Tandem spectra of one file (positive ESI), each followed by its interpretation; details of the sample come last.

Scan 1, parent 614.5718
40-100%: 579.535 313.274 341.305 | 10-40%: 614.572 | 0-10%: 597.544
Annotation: DG 16:0_18:0, C37H72O5, [M+NH4]+; diacylglycerol by its class-specific fragments. Branching and the place of the chain on the backbone are not determined. Observed at 500 s.
Assigned peaks: 614.572 C37H76NO5+ precursor; 597.544 C37H73O5+; 579.535 C37H71O4+; 341.305 C21H41O3+; 313.274 C19H37O3+

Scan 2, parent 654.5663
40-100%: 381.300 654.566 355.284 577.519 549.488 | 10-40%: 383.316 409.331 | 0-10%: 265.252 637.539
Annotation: C39H76NO6+; most likely C39H72O6 as [M+NH4]+. No structure assigned. Class: Glycerolipids. Observed at 501 s.
Assigned peaks: 654.566 C39H76NO6+ precursor; 577.519 C37H69O4+; 549.488 C35H65O4+; 409.331 C25H45O4+; 383.316 C23H43O4+; 381.300 C23H41O4+; 355.284 C21H39O4+; 265.252 C18H33O+

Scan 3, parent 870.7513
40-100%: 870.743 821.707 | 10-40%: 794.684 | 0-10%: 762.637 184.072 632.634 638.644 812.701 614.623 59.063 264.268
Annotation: Unassigned. Observed at 502 s.

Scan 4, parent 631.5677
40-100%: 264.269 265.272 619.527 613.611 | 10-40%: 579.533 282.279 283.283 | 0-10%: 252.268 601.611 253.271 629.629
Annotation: Not annotated. Observed at 503 s.

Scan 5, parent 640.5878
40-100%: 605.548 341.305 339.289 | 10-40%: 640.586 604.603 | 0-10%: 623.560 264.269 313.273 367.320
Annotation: DG 18:0_18:1, C39H74O5, [M+NH4]+; diacylglycerol by its class-specific fragments. Observed at 506 s.
Assigned peaks: 640.586 C39H78NO5+ precursor; 623.560 C39H75O5+; 605.548 C39H73O4+; 341.305 C21H41O3+; 339.289 C21H39O3+; 264.269 C18H34N+

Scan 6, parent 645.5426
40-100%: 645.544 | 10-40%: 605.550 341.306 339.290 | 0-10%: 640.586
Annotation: C39H74NaO5+; most likely C39H74O5 as [M+Na]+. No structure assigned. Class: Glycerolipids. Observed at 506 s.
Assigned peaks: 645.544 C39H74NaO5+ precursor; 341.306 C21H41O3+; 339.290 C21H39O3+

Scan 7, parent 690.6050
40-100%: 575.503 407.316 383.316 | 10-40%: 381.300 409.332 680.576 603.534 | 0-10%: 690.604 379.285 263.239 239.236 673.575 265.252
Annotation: Ion formula probably C43H80NO5+. Observed at 506 s.
Assigned peaks: 690.604 C43H80NO5+ precursor; 673.575 C43H77O5+; 603.534 C39H71O4+; 575.503 C37H67O4+; 409.332 C25H45O4+; 407.316 C25H43O4+; 383.316 C23H43O4+; 381.300 C23H41O4+; 379.285 C23H39O4+; 239.236 C16H31O+

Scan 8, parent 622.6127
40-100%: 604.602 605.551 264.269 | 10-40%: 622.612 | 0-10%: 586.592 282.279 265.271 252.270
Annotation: ceramide; Cer 18:1;O2/22:0; C40H79NO3; [M+H]+. Observed at 508 s.
Assigned peaks: 622.612 C40H80NO3+ precursor; 604.602 C40H78NO2+; 586.592 C40H76NO+; 282.279 C18H36NO+; 264.269 C18H34N+; 252.270 C17H34N+

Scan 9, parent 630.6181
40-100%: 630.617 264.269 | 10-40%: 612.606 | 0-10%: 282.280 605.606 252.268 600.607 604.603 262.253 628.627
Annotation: The ion is C42H80NO2+. Class: Sphingolipids. Observed at 508 s.
Assigned peaks: 630.617 C42H80NO2+ precursor; 612.606 C42H78NO+; 604.603 C40H78NO2+; 600.607 C41H78NO+; 282.280 C18H36NO+; 264.269 C18H34N+; 262.253 C18H32N+; 252.268 C17H34N+

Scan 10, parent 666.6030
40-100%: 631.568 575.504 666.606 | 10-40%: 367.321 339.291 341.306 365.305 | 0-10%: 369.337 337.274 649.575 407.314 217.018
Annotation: C41H80NO5+; most likely C41H76O5 as [M+NH4]+. No structure assigned. Class: Glycerolipids. Observed at 510 s.
Assigned peaks: 666.606 C41H80NO5+ precursor; 649.575 C41H77O5+; 631.568 C41H75O4+; 369.337 C23H45O3+; 367.321 C23H43O3+; 365.305 C23H41O3+; 341.306 C21H41O3+; 339.291 C21H39O3+; 337.274 C21H37O3+

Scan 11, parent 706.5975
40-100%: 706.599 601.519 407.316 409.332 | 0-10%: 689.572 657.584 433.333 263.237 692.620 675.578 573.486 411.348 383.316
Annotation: C43H80NO6+; most likely C43H76O6 as [M+NH4]+. No structure assigned. Class: Glycerolipids. Observed at 515 s.
Assigned peaks: 706.599 C43H80NO6+ precursor; 689.572 C43H77O6+; 601.519 C39H69O4+; 573.486 C37H65O4+; 433.333 C27H45O4+; 409.332 C25H45O4+; 407.316 C25H43O4+; 263.237 C18H31O+

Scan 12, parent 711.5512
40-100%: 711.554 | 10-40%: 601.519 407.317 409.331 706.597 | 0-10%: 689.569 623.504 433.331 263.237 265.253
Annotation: Ion formula probably C43H76NaO6+. Observed at 516 s.
Assigned peaks: 711.554 C43H76NaO6+ precursor; 407.317 C25H43O4+

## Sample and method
Source: Rattus norvegicus
Study design: Rats received bilateral rotator cuff tears of the supraspinatus muscle. Muscle lipidomes were profiled at 0, 10, 30 and 60 days after surgery to follow changes over time.
Preparation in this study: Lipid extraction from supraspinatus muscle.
Run details: health: rotator cuff tear; time: 30 days after surgery; setting: left shoulder; material: supraspinatus muscle
Title: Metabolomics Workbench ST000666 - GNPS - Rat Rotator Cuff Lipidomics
